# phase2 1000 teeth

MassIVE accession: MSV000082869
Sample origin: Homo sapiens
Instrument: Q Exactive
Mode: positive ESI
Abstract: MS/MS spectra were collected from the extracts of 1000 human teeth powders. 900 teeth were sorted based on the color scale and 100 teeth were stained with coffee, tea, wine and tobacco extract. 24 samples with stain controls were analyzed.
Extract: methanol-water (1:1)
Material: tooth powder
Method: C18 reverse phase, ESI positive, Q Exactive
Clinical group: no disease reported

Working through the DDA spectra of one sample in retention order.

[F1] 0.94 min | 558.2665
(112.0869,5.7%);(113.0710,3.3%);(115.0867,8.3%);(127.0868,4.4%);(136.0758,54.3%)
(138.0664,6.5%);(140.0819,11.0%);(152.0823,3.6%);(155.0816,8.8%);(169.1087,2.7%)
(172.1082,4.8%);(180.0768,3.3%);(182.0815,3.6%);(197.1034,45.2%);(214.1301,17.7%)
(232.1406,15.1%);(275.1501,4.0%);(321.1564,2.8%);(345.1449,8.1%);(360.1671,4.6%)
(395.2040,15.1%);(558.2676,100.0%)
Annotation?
Likely formula C26H35N7O7 ([M+H]+, ion C26H36N7O7+). Likely class: Polypeptides. Estimated probability 1.00.
Fragment ions: 558.2676 = C26H36N7O7+ precursor | 395.2040 = C17H27N6O5+ | 360.1671 = C17H22N5O4+ | 345.1449 = C18H21N2O5+ | 321.1564 = C15H21N4O4+ | 232.1406 = C8H18N5O3+ | 214.1301 = C8H16N5O2+ | 197.1034 = C8H13N4O2+ | 182.0815 = C9H12NO3+ | 180.0768 = C8H10N3O2+ | 172.1082 = C7H14N3O2+ | 169.1087 = C7H13N4O+ | 155.0816 = C7H11N2O2+ | 152.0823 = C7H10N3O+ | 140.0819 = C6H10N3O+ | 138.0664 = C6H8N3O+ | 136.0758 = C8H10NO+ | 127.0868 = C6H11N2O+ | 115.0867 = C5H11N2O+ | 113.0710 = C5H9N2O+ | 112.0869 = C5H10N3+
Chance of each structure for C26H35N7O7 [M+H]+: N=C(N)NCCCC(NC(=O)CN)C(=O)NC(Cc1ccc(O)cc1)C(=O)NC(Cc1ccc(O)cc1)C(=O)O (in silico) 0.13 | something else 0.87

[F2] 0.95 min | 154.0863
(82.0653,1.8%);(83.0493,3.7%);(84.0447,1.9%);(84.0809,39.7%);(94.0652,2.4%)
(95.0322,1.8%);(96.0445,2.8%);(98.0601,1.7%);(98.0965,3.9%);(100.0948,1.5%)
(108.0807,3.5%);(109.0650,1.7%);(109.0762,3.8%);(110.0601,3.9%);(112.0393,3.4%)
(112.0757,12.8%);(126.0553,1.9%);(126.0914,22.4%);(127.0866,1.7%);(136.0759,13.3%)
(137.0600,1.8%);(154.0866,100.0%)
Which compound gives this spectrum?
Composition C8H12NO2+; not identified further. Estimated probability 0.98.
Fragment ions: 154.0866 = C8H12NO2+ precursor | 137.0600 = C8H9O2+ (NH3 lost) | 136.0759 = C8H10NO+ (H2O lost) | 126.0914 = C7H12NO+ (CO lost) | 126.0553 = C6H8NO2+ (C2H4 lost) | 112.0757 = C6H10NO+ (C2H2O lost) | 112.0393 = C5H6NO2+ (C3H6 lost) | 110.0601 = C6H8NO+ (C2H4O lost) | 109.0650 = C7H9O+ (CH3NO lost) | 108.0807 = C7H10N+ (CH2O2 lost) | 98.0965 = C6H12N+ (C2O2 lost) | 98.0601 = C5H8NO+ (C3H4O lost) | 96.0445 = C5H6NO+ (C3H6O lost) | 94.0652 = C6H8N+ (C2H4O2 lost) | 84.0809 = C5H10N+ (C3H2O2 lost) | 84.0447 = C4H6NO+ (C4H6O lost) | 83.0493 = C5H7O+ (C3H5NO lost) | 82.0653 = C5H8N+ (C3H4O2 lost)

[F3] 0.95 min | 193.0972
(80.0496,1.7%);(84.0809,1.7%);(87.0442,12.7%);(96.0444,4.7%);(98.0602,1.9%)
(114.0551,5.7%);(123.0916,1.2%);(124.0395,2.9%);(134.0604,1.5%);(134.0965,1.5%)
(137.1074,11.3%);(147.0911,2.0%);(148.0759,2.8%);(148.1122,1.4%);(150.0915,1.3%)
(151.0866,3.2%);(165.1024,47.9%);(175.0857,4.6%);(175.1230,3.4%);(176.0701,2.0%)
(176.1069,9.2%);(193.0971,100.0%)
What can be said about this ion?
Composition C10H13N2O2+; not identified further. Estimated probability 0.98.
Fragment ions: 193.0971 = C10H13N2O2+ precursor | 176.0701 = C10H10NO2+ (NH3 lost) | 175.0857 = C10H11N2O+ (H2O lost) | 165.1024 = C9H13N2O+ (CO lost) | 151.0866 = C8H11N2O+ (C2H2O lost) | 148.0759 = C9H10NO+ (CH3NO lost) | 147.0911 = C9H11N2+ (CH2O2 lost) | 137.1074 = C8H13N2+ (C2O2 lost) | 124.0395 = C6H6NO2+ (C4H7N lost) | 114.0551 = C5H8NO2+ (C5H5N lost) | 98.0602 = C5H8NO+ (C5H5NO lost) | 96.0444 = C5H6NO+ (C5H7NO lost) | 87.0442 = C4H7O2+

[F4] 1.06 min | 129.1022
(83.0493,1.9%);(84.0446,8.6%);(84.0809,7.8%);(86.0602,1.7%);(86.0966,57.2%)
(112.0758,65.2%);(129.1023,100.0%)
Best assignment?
Composition C6H13N2O+; not identified further. Estimated probability 1.00.
Fragment ions: 129.1023 = C6H13N2O+ precursor | 112.0758 = C6H10NO+ (NH3 lost) | 86.0966 = C5H12N+ (HNCO lost) | 84.0809 = C5H10N+ (CH3NO lost) | 84.0446 = C4H6NO+ (C2H7N lost)

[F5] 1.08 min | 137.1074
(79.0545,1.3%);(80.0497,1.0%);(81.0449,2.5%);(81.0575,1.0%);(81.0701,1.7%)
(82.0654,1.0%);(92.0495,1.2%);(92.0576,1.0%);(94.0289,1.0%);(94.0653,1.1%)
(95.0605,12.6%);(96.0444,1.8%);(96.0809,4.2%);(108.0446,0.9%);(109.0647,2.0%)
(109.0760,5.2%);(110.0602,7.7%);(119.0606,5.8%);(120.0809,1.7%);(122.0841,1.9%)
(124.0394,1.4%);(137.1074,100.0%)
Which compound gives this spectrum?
Composition C8H13N2+; not identified further. Estimated probability 0.97.
Fragment ions: 137.1074 = C8H13N2+ precursor | 122.0841 = C7H10N2+• | 120.0809 = C8H10N+ (NH3 lost) | 109.0760 = C6H9N2+ (C2H4 lost) | 96.0809 = C6H10N+ (C2H3N lost) | 95.0605 = C5H7N2+ (C3H6 lost) | 94.0653 = C6H8N+ (C2H5N lost) | 92.0495 = C6H6N+ (C2H7N lost) | 82.0654 = C5H8N+ (C3H5N lost) | 81.0701 = C6H9+ (C2H4N2 lost) | 81.0449 = C4H5N2+ (C4H8 lost) | 80.0497 = C5H6N+ (C3H7N lost) | 79.0545 = C6H7+ (C2H6N2 lost)

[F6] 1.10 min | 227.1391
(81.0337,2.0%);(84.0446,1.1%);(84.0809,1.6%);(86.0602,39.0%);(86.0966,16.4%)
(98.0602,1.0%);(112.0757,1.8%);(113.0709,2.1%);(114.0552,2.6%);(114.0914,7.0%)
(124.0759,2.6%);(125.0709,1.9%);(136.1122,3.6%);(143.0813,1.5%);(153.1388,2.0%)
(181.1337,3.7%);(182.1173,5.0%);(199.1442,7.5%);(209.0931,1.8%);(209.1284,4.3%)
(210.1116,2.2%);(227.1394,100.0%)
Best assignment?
Formula C11H18N2O3, ion [M+H]+. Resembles cyclo(L-Leu-L-4-Hyp) (CC(C)CC1NC(=O)C2CC(O)CN2C1=O) but not peak for peak; possibly an isomer. (Organic acids and derivatives > Carboxylic acids and derivatives).
Fragment ions: 227.1394 = C11H19N2O3+ precursor | 199.1442 = C10H19N2O2+ (CO lost) | 181.1337 = C10H17N2O+ (CH2O2 lost) | 153.1388 = C9H17N2+ (C2H2O3 lost) | 143.0813 = C6H11N2O2+ (C5H8O lost) | 136.1122 = C9H14N+ (C2H5NO3 lost) | 114.0914 = C6H12NO+ | 114.0552 = C5H8NO2+ | 86.0966 = C5H12N+ | 86.0602 = C4H8NO+

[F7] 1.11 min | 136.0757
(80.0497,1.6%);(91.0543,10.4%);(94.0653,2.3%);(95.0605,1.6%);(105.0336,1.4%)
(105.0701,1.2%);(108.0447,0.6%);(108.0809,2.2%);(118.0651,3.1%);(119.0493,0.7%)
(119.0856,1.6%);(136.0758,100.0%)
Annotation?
Composition C8H10NO+; not identified further. Estimated probability 1.00.
Fragment ions: 136.0758 = C8H10NO+ precursor | 119.0493 = C8H7O+ (NH3 lost) | 118.0651 = C8H8N+ (H2O lost) | 108.0809 = C7H10N+ (CO lost) | 108.0447 = C6H6NO+ (C2H4 lost) | 105.0336 = C7H5O+ (CH5N lost) | 94.0653 = C6H8N+ (C2H2O lost) | 91.0543 = C7H7+ (CH3NO lost) | 80.0497 = C5H6N+ (C3H4O lost)

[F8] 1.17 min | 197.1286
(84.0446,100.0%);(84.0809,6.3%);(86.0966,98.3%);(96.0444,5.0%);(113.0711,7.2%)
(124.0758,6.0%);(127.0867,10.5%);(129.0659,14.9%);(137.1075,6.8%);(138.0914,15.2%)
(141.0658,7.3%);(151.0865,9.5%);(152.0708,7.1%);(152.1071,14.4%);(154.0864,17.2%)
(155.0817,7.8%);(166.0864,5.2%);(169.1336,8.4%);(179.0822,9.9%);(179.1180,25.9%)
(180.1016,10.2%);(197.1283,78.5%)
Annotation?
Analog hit: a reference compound | C=CC=CC(=O)NCCCCCN | [M+H]+ | delta +13.9793 | +O -H2. Likely C10H16N2O2, observed as [M+H]+. The link is tentative.
Fragment ions: 197.1283 = C10H17N2O2+ precursor | 180.1016 = C10H14NO2+ (NH3 lost) | 179.1180 = C10H15N2O+ (H2O lost) | 169.1336 = C9H17N2O+ (CO lost) | 166.0864 = C9H12NO2+ (CH5N lost) | 155.0817 = C7H11N2O2+ (C3H6 lost) | 152.1071 = C9H14NO+ (CH3NO lost) | 152.0708 = C8H10NO2+ (C2H7N lost) | 151.0865 = C8H11N2O+ (C2H6O lost) | 141.0658 = C6H9N2O2+ (C4H8 lost) | 138.0914 = C8H12NO+ (C2H5NO lost) | 137.1075 = C8H13N2+ (C2H4O2 lost) | 127.0867 = C6H11N2O+ (C4H6O lost) | 124.0758 = C7H10NO+ (C3H7NO lost) | 113.0711 = C5H9N2O+ (C5H8O lost) | 96.0444 = C5H6NO+ | 86.0966 = C5H12N+ | 84.0809 = C5H10N+ | 84.0446 = C4H6NO+

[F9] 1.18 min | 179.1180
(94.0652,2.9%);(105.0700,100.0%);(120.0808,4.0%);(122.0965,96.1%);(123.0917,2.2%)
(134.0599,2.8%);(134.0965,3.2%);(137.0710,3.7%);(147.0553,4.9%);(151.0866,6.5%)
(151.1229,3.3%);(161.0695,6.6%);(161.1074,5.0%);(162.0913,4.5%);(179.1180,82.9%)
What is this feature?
Composition C10H15N2O+; not identified further. Likely class: Carboxylic acids and derivatives. Estimated probability 1.00. Possibly an in-source product of F8.
Fragment ions: 179.1180 = C10H15N2O+ precursor | 162.0913 = C10H12NO+ (NH3 lost) | 161.1074 = C10H13N2+ (H2O lost) | 151.0866 = C8H11N2O+ (C2H4 lost) | 122.0965 = C8H12N+ (C2H3NO lost) | 120.0808 = C8H10N+ (C2H5NO lost) | 105.0700 = C8H9+ (C2H6N2O lost)

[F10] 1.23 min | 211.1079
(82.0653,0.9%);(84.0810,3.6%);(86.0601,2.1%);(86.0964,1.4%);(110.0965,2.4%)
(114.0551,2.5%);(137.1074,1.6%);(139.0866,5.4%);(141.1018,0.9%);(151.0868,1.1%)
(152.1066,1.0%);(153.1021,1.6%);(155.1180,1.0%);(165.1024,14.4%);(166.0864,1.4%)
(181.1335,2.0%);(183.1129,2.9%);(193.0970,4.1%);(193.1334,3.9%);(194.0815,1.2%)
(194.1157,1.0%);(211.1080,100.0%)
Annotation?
Composition C10H15N2O3+; not identified further. Estimated probability 0.99.
Fragment ions: 211.1080 = C10H15N2O3+ precursor | 194.0815 = C10H12NO3+ (NH3 lost) | 193.0970 = C10H13N2O2+ (H2O lost) | 183.1129 = C9H15N2O2+ (CO lost) | 166.0864 = C9H12NO2+ (CH3NO lost) | 165.1024 = C9H13N2O+ (CH2O2 lost) | 155.1180 = C8H15N2O+ (C2O2 lost) | 153.1021 = C8H13N2O+ (C2H2O2 lost) | 152.1066 = C9H14NO+ (CHNO2 lost) | 151.0868 = C8H11N2O+ (C2H4O2 lost) | 141.1018 = C7H13N2O+ (C3H2O2 lost) | 139.0866 = C7H11N2O+ (C3H4O2 lost) | 137.1074 = C8H13N2+ (C2H2O3 lost) | 114.0551 = C5H8NO2+ (C5H7NO lost) | 110.0965 = C7H12N+ | 86.0964 = C5H12N+ | 86.0601 = C4H8NO+ | 84.0810 = C5H10N+ | 82.0653 = C5H8N+
Chance of each structure for C10H14N2O3 [M+H]+: Cyclic-Pro-hyp, O=C1C2CC(O)CN2C(=O)C2CCCN12 0.11 | something else 0.89

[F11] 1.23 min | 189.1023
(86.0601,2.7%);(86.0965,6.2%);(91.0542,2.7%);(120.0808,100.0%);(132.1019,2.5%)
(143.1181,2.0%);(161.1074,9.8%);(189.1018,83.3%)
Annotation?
Composition C11H13N2O+; not identified further. Estimated probability 1.00.
Fragment ions: 189.1018 = C11H13N2O+ precursor | 161.1074 = C10H13N2+ (CO lost) | 120.0808 = C8H10N+ (C3H3NO lost)

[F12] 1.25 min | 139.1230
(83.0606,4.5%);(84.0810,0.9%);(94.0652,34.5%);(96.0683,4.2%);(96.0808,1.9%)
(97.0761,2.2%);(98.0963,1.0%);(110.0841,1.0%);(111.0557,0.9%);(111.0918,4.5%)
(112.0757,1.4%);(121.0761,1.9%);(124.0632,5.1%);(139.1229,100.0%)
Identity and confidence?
Composition C8H15N2+; not identified further. Estimated probability 1.00.
Fragment ions: 139.1229 = C8H15N2+ precursor | 111.0918 = C6H11N2+ (C2H4 lost) | 97.0761 = C5H9N2+ (C3H6 lost) | 96.0808 = C6H10N+ (C2H5N lost) | 94.0652 = C6H8N+ (C2H7N lost) | 83.0606 = C4H7N2+ (C4H8 lost)

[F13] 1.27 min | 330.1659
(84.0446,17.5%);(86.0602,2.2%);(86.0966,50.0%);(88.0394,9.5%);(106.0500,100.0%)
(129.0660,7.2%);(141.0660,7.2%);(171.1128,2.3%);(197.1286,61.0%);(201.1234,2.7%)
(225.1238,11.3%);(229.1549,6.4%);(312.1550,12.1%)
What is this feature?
Composition C14H24N3O6+; not identified further. Likely class: Carboxylic acids and derivatives. Estimated probability 1.00.
Fragment ions: 312.1550 = C14H22N3O5+ (H2O lost) | 229.1549 = C11H21N2O3+ | 225.1238 = C11H17N2O3+ | 197.1286 = C10H17N2O2+ | 141.0660 = C6H9N2O2+ | 129.0660 = C5H9N2O2+ | 106.0500 = C3H8NO3+ | 88.0394 = C3H6NO2+ | 86.0966 = C5H12N+ | 84.0446 = C4H6NO+
Chance of each structure: Glu-Leu-Ser, CC(C)CC(NC(=O)C(N)CCC(=O)O)C(=O)NC(CO)C(=O)O as [M+H-H2O]+ 0.12 | CC(C)CC(NC(=O)C1CCC(=O)N1)C(=O)NC(CO)C(=O)O as [M+H]+ (in silico) 0.07 | Glu-Ile-Ser, CCC(C)C(NC(=O)C(N)CCC(=O)O)C(=O)NC(CO)C(=O)O as [M+H-H2O]+ 0.04 | something else 0.77

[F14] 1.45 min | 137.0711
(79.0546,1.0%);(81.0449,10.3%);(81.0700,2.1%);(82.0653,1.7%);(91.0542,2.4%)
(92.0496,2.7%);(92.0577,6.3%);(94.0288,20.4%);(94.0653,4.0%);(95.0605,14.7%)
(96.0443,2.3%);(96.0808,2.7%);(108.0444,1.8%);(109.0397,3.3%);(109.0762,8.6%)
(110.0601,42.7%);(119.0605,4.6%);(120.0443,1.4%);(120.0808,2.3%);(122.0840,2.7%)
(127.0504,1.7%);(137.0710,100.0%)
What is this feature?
Composition C7H9N2O+; not identified further. Estimated probability 1.00.
Fragment ions: 137.0710 = C7H9N2O+ precursor | 119.0605 = C7H7N2+ (H2O lost) | 110.0601 = C6H8NO+ (HCN lost) | 109.0762 = C6H9N2+ (CO lost) | 109.0397 = C5H5N2O+ (C2H4 lost) | 108.0444 = C6H6NO+ (CH3N lost) | 96.0443 = C5H6NO+ (C2H3N lost) | 95.0605 = C5H7N2+ (C2H2O lost) | 94.0653 = C6H8N+ (HNCO lost) | 94.0288 = C5H4NO+ (C2H5N lost) | 92.0496 = C6H6N+ (CH3NO lost) | 82.0653 = C5H8N+ (C2HNO lost) | 81.0700 = C6H9+ (CN2O lost) | 81.0449 = C4H5N2+ (C3H4O lost)

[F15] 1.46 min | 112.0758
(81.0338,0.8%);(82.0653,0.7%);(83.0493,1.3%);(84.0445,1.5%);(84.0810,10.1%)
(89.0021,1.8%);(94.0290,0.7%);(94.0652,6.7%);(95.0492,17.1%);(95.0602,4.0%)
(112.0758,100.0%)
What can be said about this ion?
Composition C6H10NO+; not identified further. Estimated probability 1.00.
Fragment ions: 112.0758 = C6H10NO+ precursor | 95.0492 = C6H7O+ (NH3 lost) | 94.0652 = C6H8N+ (H2O lost) | 84.0810 = C5H10N+ (CO lost) | 84.0445 = C4H6NO+ (C2H4 lost) | 83.0493 = C5H7O+ (CH3N lost) | 81.0338 = C5H5O+ (CH5N lost)

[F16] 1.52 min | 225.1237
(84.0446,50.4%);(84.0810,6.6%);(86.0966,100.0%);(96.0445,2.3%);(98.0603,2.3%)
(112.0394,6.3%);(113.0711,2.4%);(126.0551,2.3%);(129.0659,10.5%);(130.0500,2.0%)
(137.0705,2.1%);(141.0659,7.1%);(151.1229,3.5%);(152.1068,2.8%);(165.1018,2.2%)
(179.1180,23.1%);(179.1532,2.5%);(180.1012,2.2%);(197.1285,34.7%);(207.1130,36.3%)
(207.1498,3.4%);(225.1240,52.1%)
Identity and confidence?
Composition C11H17N2O3+; not identified further. Estimated probability 0.99.
Fragment ions: 225.1240 = C11H17N2O3+ precursor | 207.1130 = C11H15N2O2+ (H2O lost) | 197.1285 = C10H17N2O2+ (CO lost) | 179.1180 = C10H15N2O+ (CH2O2 lost) | 141.0659 = C6H9N2O2+ (C5H8O lost) | 129.0659 = C5H9N2O2+ (C6H8O lost) | 112.0394 = C5H6NO2+ | 86.0966 = C5H12N+ | 84.0810 = C5H10N+ | 84.0446 = C4H6NO+

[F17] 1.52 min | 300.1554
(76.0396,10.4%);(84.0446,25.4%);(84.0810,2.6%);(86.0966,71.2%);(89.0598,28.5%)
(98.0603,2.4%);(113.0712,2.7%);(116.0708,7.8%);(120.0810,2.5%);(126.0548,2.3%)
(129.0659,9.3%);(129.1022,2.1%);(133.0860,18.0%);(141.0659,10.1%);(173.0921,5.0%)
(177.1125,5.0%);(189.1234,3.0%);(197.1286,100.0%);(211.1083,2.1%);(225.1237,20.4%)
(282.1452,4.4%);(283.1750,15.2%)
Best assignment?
Likely formula C13H21N3O5 ([M+H]+, ion C13H22N3O5+). Estimated probability 0.86.
Fragment ions: 282.1452 = C13H20N3O4+ (H2O lost) | 225.1237 = C11H17N2O3+ (C2H5NO2 lost) | 197.1286 = C10H17N2O2+ | 177.1125 = C8H17O4+ | 173.0921 = C7H13N2O3+ | 141.0659 = C6H9N2O2+ | 133.0860 = C6H13O3+ | 129.0659 = C5H9N2O2+ | 116.0708 = C5H10NO2+ | 89.0598 = C4H9O2+ | 86.0966 = C5H12N+ | 84.0446 = C4H6NO+ | 76.0396 = C2H6NO2+

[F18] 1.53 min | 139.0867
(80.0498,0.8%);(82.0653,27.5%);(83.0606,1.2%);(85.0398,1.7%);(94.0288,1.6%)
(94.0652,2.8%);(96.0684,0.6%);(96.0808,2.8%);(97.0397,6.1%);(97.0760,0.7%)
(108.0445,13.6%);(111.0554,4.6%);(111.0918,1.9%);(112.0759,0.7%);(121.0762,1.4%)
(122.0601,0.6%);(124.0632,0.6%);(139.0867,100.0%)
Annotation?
Composition C7H11N2O+; not identified further. Estimated probability 1.00.
Fragment ions: 139.0867 = C7H11N2O+ precursor | 121.0762 = C7H9N2+ (H2O lost) | 111.0918 = C6H11N2+ (CO lost) | 111.0554 = C5H7N2O+ (C2H4 lost) | 108.0445 = C6H6NO+ (CH5N lost) | 97.0397 = C4H5N2O+ (C3H6 lost) | 96.0808 = C6H10N+ (HNCO lost) | 94.0652 = C6H8N+ (CH3NO lost) | 94.0288 = C5H4NO+ (C2H7N lost) | 85.0398 = C3H5N2O+ (C4H6 lost) | 83.0606 = C4H7N2+ (C3H4O lost) | 82.0653 = C5H8N+ (C2H3NO lost)
Chance of each structure for C7H10N2O [M+H]+: 2-methyl-5-prop-2-enyl-4H-pyrazol-3-one, C=CCC1=NN(C)C(=O)C1 0.11 | 3,6-dimethyl-4-methylidene-1H-pyrimidin-2-one, C=C1C=C(C)NC(=O)N1C 0.04 | 1-methyl-4,5-dimethylidene-1,3-diazinan-2-one, C=C1CN(C)C(=O)NC1=C 0.04 | something else 0.81

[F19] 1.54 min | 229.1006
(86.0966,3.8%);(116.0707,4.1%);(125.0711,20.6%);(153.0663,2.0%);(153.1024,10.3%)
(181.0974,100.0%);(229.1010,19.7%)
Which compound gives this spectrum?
Likely formula C10H16N2O2S ([M+H]+, ion C10H17N2O2S+). Likely class: Carboxylic acids and derivatives. Estimated probability 0.99.
Fragment ions: 229.1010 = C10H17N2O2S+ precursor | 181.0974 = C9H13N2O2+ (CH4S lost) | 153.1024 = C8H13N2O+ (C2H4OS lost) | 125.0711 = C6H9N2O+ | 116.0707 = C5H10NO2+
Chance of each structure for C10H16N2O2S [M+H]+: cyclo(methionylpropyl), CSCCC1NC(=O)C2CCCN2C1=O 0.47 | something else 0.53

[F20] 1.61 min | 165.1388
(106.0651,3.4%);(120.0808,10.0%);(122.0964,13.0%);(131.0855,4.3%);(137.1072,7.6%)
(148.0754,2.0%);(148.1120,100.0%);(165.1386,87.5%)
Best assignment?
Composition C10H17N2+; not identified further. Estimated probability 1.00.
Fragment ions: 165.1386 = C10H17N2+ precursor | 148.1120 = C10H14N+ (NH3 lost) | 137.1072 = C8H13N2+ (C2H4 lost) | 122.0964 = C8H12N+ (C2H5N lost) | 120.0808 = C8H10N+ (C2H7N lost)

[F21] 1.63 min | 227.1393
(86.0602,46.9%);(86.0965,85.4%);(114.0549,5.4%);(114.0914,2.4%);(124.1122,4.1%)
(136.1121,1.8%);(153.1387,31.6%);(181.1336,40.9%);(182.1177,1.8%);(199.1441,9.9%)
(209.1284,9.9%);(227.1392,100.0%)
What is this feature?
Likely formula C11H18N2O3 ([M+H]+, ion C11H19N2O3+). Likely class: Carboxylic acids and derivatives. Estimated probability 0.98.
Fragment ions: 227.1392 = C11H19N2O3+ precursor | 209.1284 = C11H17N2O2+ (H2O lost) | 199.1441 = C10H19N2O2+ (CO lost) | 181.1336 = C10H17N2O+ (CH2O2 lost) | 153.1387 = C9H17N2+ (C2H2O3 lost) | 124.1122 = C8H14N+ | 114.0549 = C5H8NO2+ | 86.0965 = C5H12N+ | 86.0602 = C4H8NO+
Chance of each structure for C11H18N2O3 [M+H]+: CC(C)CC1NC(=O)C2C(O)CCN2C1=O 0.27 | cyclo(L-Leu-L-4-Hyp), CC(C)CC1NC(=O)C2CC(O)CN2C1=O 0.12 | cyclo(2-Hydroxy-Pro-Leu), CC(C)CC1NC(=O)C2(O)CCCN2C1=O 0.09 | CCC(C)C1NC(=O)C2C(O)CCN2C1=O 0.06 | CC(C)CC1N=C(O)C2CCC(O)N2C1=O 0.06 | something else 0.40

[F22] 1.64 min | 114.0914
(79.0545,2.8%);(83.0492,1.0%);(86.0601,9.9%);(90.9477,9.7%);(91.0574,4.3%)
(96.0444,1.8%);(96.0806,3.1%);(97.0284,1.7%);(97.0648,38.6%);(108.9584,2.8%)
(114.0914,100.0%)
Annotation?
Likely formula C6H11NO ([M+H]+, ion C6H12NO+). Estimated probability 0.98.
Fragment ions: 114.0914 = C6H12NO+ precursor | 97.0648 = C6H9O+ (NH3 lost) | 96.0806 = C6H10N+ (H2O lost) | 86.0601 = C4H8NO+ (C2H4 lost) | 79.0545 = C6H7+ (H2O + NH3 lost)
Chance of each structure for C6H11NO [M+H]+: Caprolactam, OC1=NCCCCC1 0.35 | 6-aminohex-1-en-3-one, C=CC(=O)CCCN 0.05 | something else 0.60

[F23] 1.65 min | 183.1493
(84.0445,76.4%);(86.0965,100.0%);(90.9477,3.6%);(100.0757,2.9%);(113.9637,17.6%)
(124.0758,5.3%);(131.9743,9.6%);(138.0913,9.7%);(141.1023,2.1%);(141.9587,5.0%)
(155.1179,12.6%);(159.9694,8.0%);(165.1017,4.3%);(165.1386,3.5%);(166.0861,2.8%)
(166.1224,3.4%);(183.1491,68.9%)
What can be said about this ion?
Likely formula C10H18N2O ([M+H]+, ion C10H19N2O+). Estimated probability 0.93.
Fragment ions: 183.1491 = C10H19N2O+ precursor | 155.1179 = C8H15N2O+ (C2H4 lost) | 138.0913 = C8H12NO+ (C2H7N lost) | 124.0758 = C7H10NO+ (C3H9N lost) | 86.0965 = C5H12N+ (C5H7NO lost) | 84.0445 = C4H6NO+ (C6H13N lost)
Chance of each structure for C10H18N2O [M+H]+: C=CC=CC(=O)NCCCCCN 0.23 | something else 0.77

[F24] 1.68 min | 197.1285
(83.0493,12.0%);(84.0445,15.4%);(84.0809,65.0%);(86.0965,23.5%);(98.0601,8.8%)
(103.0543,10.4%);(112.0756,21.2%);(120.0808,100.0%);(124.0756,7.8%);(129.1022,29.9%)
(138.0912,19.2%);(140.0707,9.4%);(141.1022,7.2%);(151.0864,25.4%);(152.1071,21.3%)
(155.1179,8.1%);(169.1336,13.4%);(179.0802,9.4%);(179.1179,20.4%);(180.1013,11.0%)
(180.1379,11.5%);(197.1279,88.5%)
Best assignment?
Composition C10H17N2O2+; not identified further. Possibly formed in the source. Estimated probability 0.98.
Fragment ions: 197.1279 = C10H17N2O2+ precursor | 180.1013 = C10H14NO2+ (NH3 lost) | 179.1179 = C10H15N2O+ (H2O lost) | 169.1336 = C9H17N2O+ (CO lost) | 155.1179 = C8H15N2O+ (C2H2O lost) | 152.1071 = C9H14NO+ (CH3NO lost) | 151.0864 = C8H11N2O+ (C2H6O lost) | 141.1022 = C7H13N2O+ (C3H4O lost) | 140.0707 = C7H10NO2+ (C3H7N lost) | 138.0912 = C8H12NO+ (C2H5NO lost) | 129.1022 = C6H13N2O+ (C4H4O lost) | 124.0756 = C7H10NO+ (C3H7NO lost) | 120.0808 = C8H10N+ (C2H7NO2 lost) | 112.0756 = C6H10NO+ (C4H7NO lost) | 103.0543 = C8H7+ (C2H10N2O2 lost) | 98.0601 = C5H8NO+ (C5H9NO lost) | 86.0965 = C5H12N+ | 84.0809 = C5H10N+ | 84.0445 = C4H6NO+ | 83.0493 = C5H7O+

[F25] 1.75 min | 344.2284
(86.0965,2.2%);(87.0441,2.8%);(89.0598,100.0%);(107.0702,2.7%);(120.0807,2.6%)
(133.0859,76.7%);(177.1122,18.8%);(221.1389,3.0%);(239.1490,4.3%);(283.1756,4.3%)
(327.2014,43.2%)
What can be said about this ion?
C14H30O8, seen as [M+NH4]+; assigned to heptaethylene glycol, OCCOCCOCCOCCOCCOCCOCCO. Likely class: Organooxygen compounds. Estimated probability 0.96.
Fragment ions: 327.2014 = C14H31O8+ (NH3 lost) | 283.1756 = C12H27O7+ from *OCCOCCOCCOCCOCCOCCO | 239.1490 = C10H23O6+ from *OCCOCCOCCOCCOCCO | 177.1122 = C8H17O4+ from *CCOCCOCCOCCO | 133.0859 = C6H13O3+ from *CCOCCOCCO | 89.0598 = C4H9O2+ from *CCOCCO
Chance of each structure for C14H30O8 [M+NH4]+: heptaethylene glycol, OCCOCCOCCOCCOCCOCCOCCO 0.96 | something else 0.04
